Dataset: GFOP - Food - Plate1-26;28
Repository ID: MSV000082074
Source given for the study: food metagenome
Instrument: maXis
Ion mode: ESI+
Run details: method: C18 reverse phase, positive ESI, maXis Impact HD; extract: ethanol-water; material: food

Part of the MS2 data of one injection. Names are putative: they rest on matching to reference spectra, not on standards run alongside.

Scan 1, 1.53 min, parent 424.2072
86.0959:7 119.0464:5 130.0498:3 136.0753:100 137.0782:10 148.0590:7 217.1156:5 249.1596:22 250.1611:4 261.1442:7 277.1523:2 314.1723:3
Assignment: Ion C20H30N3O7+, likely [M+H]+ of C20H29N3O7; structure open. Estimated probability 0.99.
Assigned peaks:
86.0959 = C5H12N+
136.0753 = C8H10NO+
148.0590 = C5H10NO4+
249.1596 = C14H21N2O2+
261.1442 = C11H21N2O5+
Possible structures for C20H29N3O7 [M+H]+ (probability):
Tyr-Leu-Glu, CC(C)CC(NC(=O)C(N)Cc1ccc(O)cc1)C(=O)NC(CCC(=O)O)C(=O)O, p=0.49
Tyr-Ile-Glu, CCC(C)C(NC(=O)C(N)Cc1ccc(O)cc1)C(=O)NC(CCC(=O)O)C(=O)O, p=0.05
none of these, p=0.46

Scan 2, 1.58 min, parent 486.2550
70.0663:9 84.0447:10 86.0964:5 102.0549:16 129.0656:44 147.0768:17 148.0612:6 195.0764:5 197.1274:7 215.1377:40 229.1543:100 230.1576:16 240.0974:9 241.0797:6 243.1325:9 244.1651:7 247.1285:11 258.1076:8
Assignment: Composition C21H36N5O8+; not identified further. Estimated probability 0.99.
Assigned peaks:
84.0447 = C4H6NO+
86.0964 = C5H12N+
102.0549 = C4H8NO2+
129.0656 = C5H9N2O2+
147.0768 = C5H11N2O3+
195.0764 = C9H11N2O3+
197.1274 = C10H17N2O2+
215.1377 = C10H19N2O3+
229.1543 = C11H21N2O3+
240.0974 = C10H14N3O4+
243.1325 = C11H19N2O4+
244.1651 = C11H22N3O3+
247.1285 = C10H19N2O5+
258.1076 = C10H16N3O5+

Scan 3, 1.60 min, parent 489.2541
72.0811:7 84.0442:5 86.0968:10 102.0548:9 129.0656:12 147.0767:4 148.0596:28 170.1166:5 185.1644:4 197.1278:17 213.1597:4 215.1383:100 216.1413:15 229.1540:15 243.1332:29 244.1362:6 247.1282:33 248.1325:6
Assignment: Composition C21H37N4O9+; not identified further. Class: Polypeptides. Estimated probability 0.96.
Assigned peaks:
72.0811 = C4H10N+
84.0442 = C4H6NO+
86.0968 = C5H12N+
102.0548 = C4H8NO2+
129.0656 = C5H9N2O2+
148.0596 = C5H10NO4+
170.1166 = C9H16NO2+
197.1278 = C10H17N2O2+
215.1383 = C10H19N2O3+
229.1540 = C11H21N2O3+
243.1332 = C11H19N2O4+
247.1282 = C10H19N2O5+

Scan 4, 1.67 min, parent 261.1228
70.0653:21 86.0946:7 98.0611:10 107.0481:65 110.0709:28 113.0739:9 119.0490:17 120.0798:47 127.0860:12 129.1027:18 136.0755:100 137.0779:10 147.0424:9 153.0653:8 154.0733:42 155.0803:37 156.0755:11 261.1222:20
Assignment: [M+H]+ of C14H16N2O3. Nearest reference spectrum cyclo(tyrosyl-prolyl), O=C1C(Cc2ccc(O)cc2)N=C(O)C2CCCN12; the fit is partial, so an isomer is as likely. Belongs to Organic acids and derivatives / Carboxylic acids and derivatives.
Assigned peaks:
70.0653 = C4H8N+
107.0481 = C7H7O+
119.0490 = C8H7O+
136.0755 = C8H10NO+
147.0424 = C9H7O2+
154.0733 = C7H10N2O2+•
155.0803 = C7H11N2O2+
261.1222 = C14H17N2O3+ precursor

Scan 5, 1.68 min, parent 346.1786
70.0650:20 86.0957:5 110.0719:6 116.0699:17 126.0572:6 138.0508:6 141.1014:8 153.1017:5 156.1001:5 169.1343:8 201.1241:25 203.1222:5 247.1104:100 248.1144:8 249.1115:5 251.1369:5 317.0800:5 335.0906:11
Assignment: Ion C15H28N3O4S+, likely [M+H]+ of C15H27N3O4S; structure open. Estimated probability 0.93.
Assigned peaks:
70.0650 = C4H8N+
86.0957 = C5H12N+
110.0719 = C5H8N3+
116.0699 = C5H10NO2+
141.1014 = C7H13N2O+
153.1017 = C8H13N2O+
169.1343 = C9H17N2O+
201.1241 = C9H17N2O3+
203.1222 = C9H19N2OS+
247.1104 = C10H19N2O3S+
251.1369 = C13H19N2O3+
Possible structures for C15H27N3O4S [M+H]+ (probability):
Val-Met-Pro, CSCCC(NC(=O)C(N)C(C)C)C(=O)N1CCCC1C(=O)O, p=0.07
Val-Pro-Met, CSCCC(NC(=O)C1CCCN1C(=O)C(N)C(C)C)C(=O)O, p=0.07
none of these, p=0.86

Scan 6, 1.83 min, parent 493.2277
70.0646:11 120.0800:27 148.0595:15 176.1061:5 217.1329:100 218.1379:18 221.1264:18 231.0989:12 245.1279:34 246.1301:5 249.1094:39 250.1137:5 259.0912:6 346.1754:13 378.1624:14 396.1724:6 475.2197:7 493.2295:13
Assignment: Ion C23H33N4O8+, likely [M+H]+ of C23H32N4O8; structure open. Class: Polypeptides. Estimated probability 0.99.
Assigned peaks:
70.0646 = C4H8N+
148.0595 = C5H10NO4+
176.1061 = C11H14NO+
217.1329 = C13H17N2O+
221.1264 = C12H17N2O2+
231.0989 = C12H13N3O2+•
245.1279 = C14H17N2O2+
259.0912 = C10H15N2O6+
346.1754 = C18H24N3O4+
378.1624 = C18H24N3O6+
396.1724 = C18H26N3O7+
475.2197 = C23H31N4O7+
493.2295 = C23H33N4O8+ precursor
Possible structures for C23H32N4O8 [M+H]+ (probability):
CC(O)C(NC(=O)C(Cc1ccccc1)NC(=O)C1CCCN1)C(=O)NC(CCC(=O)O)C(=O)O (in silico), p=0.20
none of these, p=0.80

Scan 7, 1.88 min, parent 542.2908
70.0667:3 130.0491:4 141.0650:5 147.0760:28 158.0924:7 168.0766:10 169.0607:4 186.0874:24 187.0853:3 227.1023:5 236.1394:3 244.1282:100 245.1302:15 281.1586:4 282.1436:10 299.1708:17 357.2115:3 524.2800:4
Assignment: Ion C23H40N7O8+, likely [M+H]+ of C23H39N7O8; structure open. Class: Polypeptides. Estimated probability 0.98.
Assigned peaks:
130.0491 = C5H8NO3+
141.0650 = C6H9N2O2+
147.0760 = C5H11N2O3+
158.0924 = C6H12N3O2+
168.0766 = C7H10N3O2+
169.0607 = C7H9N2O3+
186.0874 = C7H12N3O3+
524.2800 = C23H38N7O7+
Possible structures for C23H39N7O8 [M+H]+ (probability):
CC(C)CC(NC(=O)CNC(=O)C(N)CCC(N)=O)C(=O)N1CCCC1C(=O)NC(CCC(N)=O)C(=O)O (in silico), p=0.10
CCC(C)C(NC(=O)CNC(=O)C(N)CCC(N)=O)C(=O)N1CCCC1C(=O)NC(CCC(N)=O)C(=O)O (in silico), p=0.03
none of these, p=0.87

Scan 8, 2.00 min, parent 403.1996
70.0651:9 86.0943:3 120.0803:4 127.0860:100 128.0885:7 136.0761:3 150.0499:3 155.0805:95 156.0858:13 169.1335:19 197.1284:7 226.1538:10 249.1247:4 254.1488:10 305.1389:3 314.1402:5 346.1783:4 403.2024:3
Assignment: Ion C17H31N4O5S+, likely [M+H]+ of C17H30N4O5S; structure open. Class: Polypeptides. Estimated probability 0.99.
Assigned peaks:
70.0651 = C4H8N+
127.0860 = C6H11N2O+
155.0805 = C7H11N2O2+
169.1335 = C9H17N2O+
197.1284 = C10H17N2O2+
226.1538 = C11H20N3O2+
249.1247 = C10H21N2O3S+
254.1488 = C12H20N3O3+
314.1402 = C15H24NO4S+
346.1783 = C15H28N3O4S+
403.2024 = C17H31N4O5S+ precursor
Possible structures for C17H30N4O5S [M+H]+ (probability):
CSCCC(NC(=O)C(NC(=O)C1CCCN1C(=O)CN)C(C)C)C(=O)O (in silico), p=0.20
none of these, p=0.80

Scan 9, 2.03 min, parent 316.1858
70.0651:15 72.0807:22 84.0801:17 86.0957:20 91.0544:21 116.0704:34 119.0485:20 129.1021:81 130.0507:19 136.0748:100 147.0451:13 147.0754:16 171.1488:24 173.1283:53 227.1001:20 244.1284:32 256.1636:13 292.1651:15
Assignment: Ion C14H26N3O5+, likely [M+H]+ of C14H25N3O5; structure open. Estimated probability 0.92.
Assigned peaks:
70.0651 = C4H8N+
72.0807 = C4H10N+
84.0801 = C5H10N+
86.0957 = C5H12N+
91.0544 = C7H7+
116.0704 = C5H10NO2+
119.0485 = C8H7O+
129.1021 = C6H13N2O+
130.0507 = C5H8NO3+
136.0748 = C8H10NO+
147.0754 = C5H11N2O3+
171.1488 = C9H19N2O+
173.1283 = C8H17N2O2+
244.1284 = C10H18N3O4+
256.1636 = C12H22N3O3+

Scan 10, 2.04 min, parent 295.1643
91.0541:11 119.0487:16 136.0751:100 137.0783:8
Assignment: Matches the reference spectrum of H-Tyr-Leu-OH. Formula C15H22N2O4, ion [M+H]+, structure N(C(=O)C(N)Cc1ccc(O)cc1)C(CC(C)C)C(=O)O. The spectrum does not separate it from H-Tyr-Ile-OH (CCC(C)C(NC(=O)C(N)Cc1ccc(O)cc1)C(=O)O).
Assigned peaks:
91.0541 = C7H7+
119.0487 = C8H7O+
136.0751 = C8H10NO+

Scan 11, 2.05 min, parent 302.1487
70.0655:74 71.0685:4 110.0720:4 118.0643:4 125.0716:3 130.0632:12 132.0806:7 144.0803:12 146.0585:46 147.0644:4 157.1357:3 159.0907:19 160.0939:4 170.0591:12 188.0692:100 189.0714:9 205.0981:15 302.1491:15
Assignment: Composition C16H20N3O3+; not identified further. Estimated probability 0.99.
Assigned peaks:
70.0655 = C4H8N+
132.0806 = C9H10N+
144.0803 = C10H10N+
146.0585 = C9H8NO+
159.0907 = C10H11N2+
170.0591 = C11H8NO+
188.0692 = C11H10NO2+
205.0981 = C11H13N2O2+
302.1491 = C16H20N3O3+ precursor

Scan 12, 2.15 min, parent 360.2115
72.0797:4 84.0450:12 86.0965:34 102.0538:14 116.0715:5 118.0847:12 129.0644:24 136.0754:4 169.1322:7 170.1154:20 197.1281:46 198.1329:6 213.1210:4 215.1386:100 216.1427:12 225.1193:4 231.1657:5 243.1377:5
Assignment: Ion C16H30N3O6+, likely [M+H]+ of C16H29N3O6; structure open. Estimated probability 1.00.
Assigned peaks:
72.0797 = C4H10N+
84.0450 = C4H6NO+
86.0965 = C5H12N+
102.0538 = C4H8NO2+
116.0715 = C5H10NO2+
118.0847 = C5H12NO2+
129.0644 = C5H9N2O2+
169.1322 = C9H17N2O+
197.1281 = C10H17N2O2+
215.1386 = C10H19N2O3+
Possible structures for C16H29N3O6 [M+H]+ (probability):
Glu-Ile-Val, CCC(C)C(NC(=O)C(N)CCC(=O)O)C(=O)NC(C(=O)O)C(C)C, p=0.12
Glu-Leu-Val, CC(C)CC(NC(=O)C(N)CCC(=O)O)C(=O)NC(C(=O)O)C(C)C, p=0.08
none of these, p=0.80

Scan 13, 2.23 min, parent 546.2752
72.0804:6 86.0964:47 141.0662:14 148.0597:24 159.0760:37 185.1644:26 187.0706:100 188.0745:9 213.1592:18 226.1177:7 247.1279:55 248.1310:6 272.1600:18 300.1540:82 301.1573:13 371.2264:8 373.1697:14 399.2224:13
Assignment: Ion C23H40N5O10+, likely [M+H]+ of C23H39N5O10; structure open. Estimated probability 0.99.
Assigned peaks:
72.0804 = C4H10N+
86.0964 = C5H12N+
141.0662 = C6H9N2O2+
148.0597 = C5H10NO4+
159.0760 = C6H11N2O3+
185.1644 = C10H21N2O+
187.0706 = C7H11N2O4+
213.1592 = C11H21N2O2+
226.1177 = C10H16N3O3+
247.1279 = C10H19N2O5+
272.1600 = C12H22N3O4+
300.1540 = C13H22N3O5+
373.1697 = C15H25N4O7+

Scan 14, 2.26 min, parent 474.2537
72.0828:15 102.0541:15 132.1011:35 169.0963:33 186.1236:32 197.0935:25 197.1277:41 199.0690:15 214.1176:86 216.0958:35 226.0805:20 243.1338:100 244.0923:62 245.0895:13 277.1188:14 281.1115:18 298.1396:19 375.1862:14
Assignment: Ion C20H36N5O8+, likely [M+H]+ of C20H35N5O8; structure open. Estimated probability 0.97.
Assigned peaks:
102.0541 = C4H8NO2+
132.1011 = C6H14NO2+
169.0963 = C8H13N2O2+
186.1236 = C8H16N3O2+
197.0935 = C12H11N3+•
197.1277 = C10H17N2O2+
214.1176 = C9H16N3O3+
216.0958 = C8H14N3O4+
226.0805 = C9H12N3O4+
243.1338 = C11H19N2O4+
244.0923 = C9H14N3O5+
281.1115 = C13H17N2O5+
298.1396 = C13H20N3O5+
375.1862 = C15H27N4O7+
Possible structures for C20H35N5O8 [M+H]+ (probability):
CC(C)CC(NC(=O)C(CCC(=O)O)NC(=O)C(CC(N)=O)NC(=O)C(N)C(C)C)C(=O)O (in silico), p=0.11
CCC(C)C(NC(=O)C(CCC(=O)O)NC(=O)C(CC(N)=O)NC(=O)C(N)C(C)C)C(=O)O (in silico), p=0.04
none of these, p=0.85

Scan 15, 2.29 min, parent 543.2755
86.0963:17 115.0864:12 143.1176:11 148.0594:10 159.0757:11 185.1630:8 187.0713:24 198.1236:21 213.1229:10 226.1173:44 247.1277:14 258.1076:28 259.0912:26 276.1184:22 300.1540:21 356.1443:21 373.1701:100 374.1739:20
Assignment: Ion C23H39N6O9+, likely [M+H]+ of C23H38N6O9; structure open. Estimated probability 0.95.
Assigned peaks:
86.0963 = C5H12N+
115.0864 = C5H11N2O+
143.1176 = C7H15N2O+
148.0594 = C5H10NO4+
159.0757 = C6H11N2O3+
198.1236 = C9H16N3O2+
213.1229 = C10H17N2O3+
226.1173 = C10H16N3O3+
258.1076 = C10H16N3O5+
276.1184 = C10H18N3O6+
300.1540 = C13H22N3O5+
356.1443 = C15H22N3O7+
373.1701 = C15H25N4O7+
Possible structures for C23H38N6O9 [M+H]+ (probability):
CCC(C)C(NC(=O)CN)C(=O)N1CCCC1C(=O)NC(CCC(N)=O)C(=O)NC(CCC(=O)O)C(=O)O (in silico), p=0.12
CC(C)CC(NC(=O)CN)C(=O)N1CCCC1C(=O)NC(CCC(N)=O)C(=O)NC(CCC(=O)O)C(=O)O (in silico), p=0.09
none of these, p=0.79

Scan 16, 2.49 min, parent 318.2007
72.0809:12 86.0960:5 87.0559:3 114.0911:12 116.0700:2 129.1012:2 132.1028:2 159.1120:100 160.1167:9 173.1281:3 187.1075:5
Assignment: Ion C14H28N3O5+, likely [M+H]+ of C14H27N3O5; structure open. Class: Carboxylic acids and derivatives. Estimated probability 0.98.
Assigned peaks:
72.0809 = C4H10N+
86.0960 = C5H12N+
114.0911 = C6H12NO+
159.1120 = C7H15N2O2+
187.1075 = C8H15N2O3+
Possible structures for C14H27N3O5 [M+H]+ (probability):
Ser-Val-Leu, CC(C)CC(NC(=O)C(NC(=O)C(N)CO)C(C)C)C(=O)O, p=0.15
Ser-Val-Ile, CCC(C)C(NC(=O)C(NC(=O)C(N)CO)C(C)C)C(=O)O, p=0.12
none of these, p=0.73

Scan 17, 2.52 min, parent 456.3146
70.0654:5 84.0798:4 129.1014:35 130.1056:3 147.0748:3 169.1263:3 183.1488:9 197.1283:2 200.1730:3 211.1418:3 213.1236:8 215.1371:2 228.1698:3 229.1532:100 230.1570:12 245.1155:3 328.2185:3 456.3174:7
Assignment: Composition C22H42N5O5+; not identified further. Class: Carboxylic acids and derivatives. Estimated probability 0.99.
Assigned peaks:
70.0654 = C4H8N+
129.1014 = C6H13N2O+
183.1488 = C10H19N2O+
213.1236 = C10H17N2O3+
229.1532 = C11H21N2O3+
456.3174 = C22H42N5O5+ precursor

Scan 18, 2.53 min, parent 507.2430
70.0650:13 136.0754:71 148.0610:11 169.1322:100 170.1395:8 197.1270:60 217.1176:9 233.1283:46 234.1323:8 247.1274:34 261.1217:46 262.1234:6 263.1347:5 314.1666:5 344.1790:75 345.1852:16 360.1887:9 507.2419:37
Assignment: Ion C24H35N4O8+, likely [M+H]+ of C24H34N4O8; structure open. Class: Polypeptides. Estimated probability 0.96.
Assigned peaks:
70.0650 = C4H8N+
136.0754 = C8H10NO+
148.0610 = C5H10NO4+
169.1322 = C9H17N2O+
197.1270 = C10H17N2O2+
217.1176 = C9H17N2O4+
233.1283 = C13H17N2O2+
247.1274 = C10H19N2O5+
261.1217 = C14H17N2O3+
263.1347 = C9H19N4O5+
344.1790 = C15H26N3O6+
360.1887 = C19H26N3O4+
507.2419 = C24H35N4O8+ precursor
Possible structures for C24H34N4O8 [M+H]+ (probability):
CC(C)C(NC(=O)C1CCCN1C(=O)C(N)Cc1ccc(O)cc1)C(=O)NC(CCC(=O)O)C(=O)O (in silico), p=0.16
none of these, p=0.84

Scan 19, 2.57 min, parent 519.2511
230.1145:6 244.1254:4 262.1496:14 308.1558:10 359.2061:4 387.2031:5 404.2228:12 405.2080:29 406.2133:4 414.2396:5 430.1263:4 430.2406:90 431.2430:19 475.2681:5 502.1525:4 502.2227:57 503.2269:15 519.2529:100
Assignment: Ion C22H36N6NaO7+, likely [M+Na]+ of C22H36N6O7; structure open. Class: Polypeptides. Estimated probability 0.96.
Assigned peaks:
387.2031 = C20H27N4O4+
502.2227 = C22H33N5NaO7+
519.2529 = C22H36N6NaO7+ precursor
Possible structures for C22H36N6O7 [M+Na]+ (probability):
CCC(C)C(NC(=O)C1CCCN1C(=O)CN)C(=O)N1CCCC1C(=O)NC(CC(N)=O)C(=O)O, p=0.08
CC(C)CC(NC(=O)C1CCCN1C(=O)CN)C(=O)N1CCCC1C(=O)NC(CC(N)=O)C(=O)O (in silico), p=0.03
none of these, p=0.89

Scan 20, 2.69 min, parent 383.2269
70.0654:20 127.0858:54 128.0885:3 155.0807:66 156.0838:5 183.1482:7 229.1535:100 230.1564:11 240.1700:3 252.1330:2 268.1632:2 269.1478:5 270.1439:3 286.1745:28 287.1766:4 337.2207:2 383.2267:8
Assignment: Ion C18H31N4O5+, likely [M+H]+ of C18H30N4O5; structure open. Estimated probability 0.99.
Assigned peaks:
70.0654 = C4H8N+
127.0858 = C6H11N2O+
155.0807 = C7H11N2O2+
183.1482 = C10H19N2O+
229.1535 = C11H21N2O3+
269.1478 = C13H21N2O4+
286.1745 = C13H24N3O4+
383.2267 = C18H31N4O5+ precursor
Possible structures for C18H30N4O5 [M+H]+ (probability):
CCC(C)C(NC(=O)C1CCCN1C(=O)CNC(=O)C1CCCN1)C(=O)O (in silico), p=0.13
CC(C)CC(NC(=O)C1CCCN1C(=O)CNC(=O)C1CCCN1)C(=O)O (in silico), p=0.05
none of these, p=0.82

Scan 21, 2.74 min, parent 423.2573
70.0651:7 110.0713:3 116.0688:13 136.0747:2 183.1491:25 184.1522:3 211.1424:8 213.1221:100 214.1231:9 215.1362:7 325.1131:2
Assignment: Ion C21H35N4O5+, likely [M+H]+ of C21H34N4O5; structure open. Class: Polypeptides. Estimated probability 0.99.
Assigned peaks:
70.0651 = C4H8N+
183.1491 = C10H19N2O+
211.1424 = C11H19N2O2+
213.1221 = C10H17N2O3+
Possible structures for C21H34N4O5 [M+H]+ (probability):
CCC(C)C(NC(=O)C1CCCN1)C(=O)N1CCCC1C(=O)N1CCCC1C(=O)O (in silico), p=0.08
CC(C)CC(NC(=O)C1CCCN1)C(=O)N1CCCC1C(=O)N1CCCC1C(=O)O (in silico), p=0.04
none of these, p=0.88

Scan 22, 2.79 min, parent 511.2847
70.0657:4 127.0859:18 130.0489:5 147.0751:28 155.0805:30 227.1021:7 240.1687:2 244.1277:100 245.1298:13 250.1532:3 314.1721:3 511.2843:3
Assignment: Ion C23H39N6O7+, likely [M+H]+ of C23H38N6O7; structure open. Class: Polypeptides. Estimated probability 0.91.
Assigned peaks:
70.0657 = C4H8N+
127.0859 = C6H11N2O+
130.0489 = C5H8NO3+
147.0751 = C5H11N2O3+
155.0805 = C7H11N2O2+
244.1277 = C10H18N3O4+
511.2843 = C23H39N6O7+ precursor
Possible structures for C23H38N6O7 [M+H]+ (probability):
CC(C)CC(NC(=O)C1CCCN1C(=O)CN)C(=O)N1CCCC1C(=O)NC(CCC(N)=O)C(=O)O (in silico), p=0.15
none of these, p=0.85

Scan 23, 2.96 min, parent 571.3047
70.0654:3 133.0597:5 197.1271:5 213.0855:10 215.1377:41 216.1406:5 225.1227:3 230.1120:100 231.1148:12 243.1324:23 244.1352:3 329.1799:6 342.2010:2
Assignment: Ion C25H43N6O9+, likely [M+H]+ of C25H42N6O9; structure open. Class: Polypeptides. Estimated probability 0.99.
Assigned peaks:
133.0597 = C4H9N2O3+
197.1271 = C10H17N2O2+
213.0855 = C9H13N2O4+
215.1377 = C10H19N2O3+
230.1120 = C9H16N3O4+
243.1324 = C11H19N2O4+
Possible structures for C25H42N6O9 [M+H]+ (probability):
CCC(C)C(NC(=O)C(N)CCC(=O)O)C(=O)NC(C(=O)N1CCCC1C(=O)NC(CC(N)=O)C(=O)O)C(C)C, p=0.49
none of these, p=0.51

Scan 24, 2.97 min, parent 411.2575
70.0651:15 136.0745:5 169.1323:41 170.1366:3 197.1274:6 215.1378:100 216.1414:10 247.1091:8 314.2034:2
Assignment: Ion C20H35N4O5+, likely [M+H]+ of C20H34N4O5; structure open. Estimated probability 0.99.
Assigned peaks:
70.0651 = C4H8N+
136.0745 = C8H10NO+
169.1323 = C9H17N2O+
197.1274 = C10H17N2O2+
215.1378 = C10H19N2O3+
Possible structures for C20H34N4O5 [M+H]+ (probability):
CC(C)C(NC(=O)C1CCCN1C(=O)C(NC(=O)C1CCCN1)C(C)C)C(=O)O (in silico), p=0.17
CC(C)C(NC(=O)C1CCCN1)C(=O)OC(=O)C(NC(=O)C1CCCN1)C(C)C, p=0.04
none of these, p=0.79

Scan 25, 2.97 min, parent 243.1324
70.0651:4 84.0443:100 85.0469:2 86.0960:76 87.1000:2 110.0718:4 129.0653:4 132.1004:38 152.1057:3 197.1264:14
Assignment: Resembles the [M+H]+ spectrum of Pyroglutamylvaline (CC(C)C(NC(=O)C1CCC(=O)N1)C(=O)O, m/z 229.1183); the precursor differs by +CH2. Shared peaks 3, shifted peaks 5. Likely C11H18N2O4, observed as [M+H]+. Likely change: one more CH2 (methylated form or homolog). The formula is firmer than the structure. Co-elutes with 23, which gives this ion as a fragment: possibly formed in the source.
Assigned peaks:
70.0651 = C4H8N+
84.0443 = C4H6NO+
86.0960 = C5H12N+
129.0653 = C5H9N2O2+
132.1004 = C6H14NO2+
152.1057 = C9H14NO+
197.1264 = C10H17N2O2+

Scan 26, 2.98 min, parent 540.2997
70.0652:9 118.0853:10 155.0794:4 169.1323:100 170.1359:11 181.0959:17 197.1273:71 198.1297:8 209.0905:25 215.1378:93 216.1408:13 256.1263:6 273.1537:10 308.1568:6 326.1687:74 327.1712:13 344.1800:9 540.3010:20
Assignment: Ion C25H42N5O8+, likely [M+H]+ of C25H41N5O8; structure open. Estimated probability 0.99.
Assigned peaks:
70.0652 = C4H8N+
118.0853 = C5H12NO2+
169.1323 = C9H17N2O+
181.0959 = C9H13N2O2+
197.1273 = C10H17N2O2+
209.0905 = C10H13N2O3+
215.1378 = C10H19N2O3+
273.1537 = C11H21N4O4+
308.1568 = C10H22N5O6+
326.1687 = C15H24N3O5+
344.1800 = C15H26N3O6+
540.3010 = C25H42N5O8+ precursor
Possible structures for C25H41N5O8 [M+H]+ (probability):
CC(C)C(NC(=O)C1CCCN1C(=O)C(CCC(=O)O)NC(=O)C(NC(=O)C1CCCN1)C(C)C)C(=O)O (in silico), p=0.10
none of these, p=0.90

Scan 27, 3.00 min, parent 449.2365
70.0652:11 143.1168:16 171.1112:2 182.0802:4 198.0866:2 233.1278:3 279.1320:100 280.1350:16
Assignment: Ion C22H33N4O6+, likely [M+H]+ of C22H32N4O6; structure open. Class: Polypeptides. Estimated probability 0.99.
Assigned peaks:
70.0652 = C4H8N+
143.1168 = C7H15N2O+
279.1320 = C14H19N2O4+
Possible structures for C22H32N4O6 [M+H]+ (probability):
CCC(C)C(NC(=O)CN)C(=O)N1CCCC1C(=O)NC(Cc1ccc(O)cc1)C(=O)O (in silico), p=0.17
CC(N)C(=O)NC(C(=O)N1CCCC1C(=O)NC(Cc1ccc(O)cc1)C(=O)O)C(C)C (in silico), p=0.03
CC(C)CC(NC(=O)CN)C(=O)N1CCCC1C(=O)NC(Cc1ccc(O)cc1)C(=O)O (in silico), p=0.03
none of these, p=0.77

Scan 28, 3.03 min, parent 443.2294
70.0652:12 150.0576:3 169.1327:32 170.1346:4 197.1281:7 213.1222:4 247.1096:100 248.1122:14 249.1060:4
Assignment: Ion C20H35N4O5S+, likely [M+H]+ of C20H34N4O5S; structure open. Estimated probability 0.99.
Assigned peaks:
70.0652 = C4H8N+
169.1327 = C9H17N2O+
197.1281 = C10H17N2O2+
213.1222 = C10H17N2O3+
249.1060 = C13H17N2OS+
Possible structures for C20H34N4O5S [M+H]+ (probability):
CSCCC(NC(=O)C1CCCN1C(=O)C(NC(=O)C1CCCN1)C(C)C)C(=O)O (in silico), p=0.21
none of these, p=0.79

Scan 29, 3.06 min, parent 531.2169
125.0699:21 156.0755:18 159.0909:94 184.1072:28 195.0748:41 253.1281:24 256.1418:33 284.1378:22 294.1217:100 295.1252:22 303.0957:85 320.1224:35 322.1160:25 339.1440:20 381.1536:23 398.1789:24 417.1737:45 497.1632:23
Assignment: Ion C24H31N6O8+, likely [M+H]+ of C24H30N6O8; structure open. Class: Polypeptides. Estimated probability 0.97.
Assigned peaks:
125.0699 = C6H9N2O+
156.0755 = C6H10N3O2+
159.0909 = C10H11N2+
184.1072 = C8H14N3O2+
195.0748 = C9H11N2O3+
284.1378 = C16H18N3O2+
294.1217 = C17H16N3O2+
303.0957 = C15H15N2O5+
320.1224 = C15H18N3O5+
Possible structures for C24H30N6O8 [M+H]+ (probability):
NC(=O)CC(N)C(=O)N1CCCC1C(=O)NC(Cc1c[nH]c2ccccc12)C(=O)NC(CC(=O)O)C(=O)O (in silico), p=0.22
none of these, p=0.78
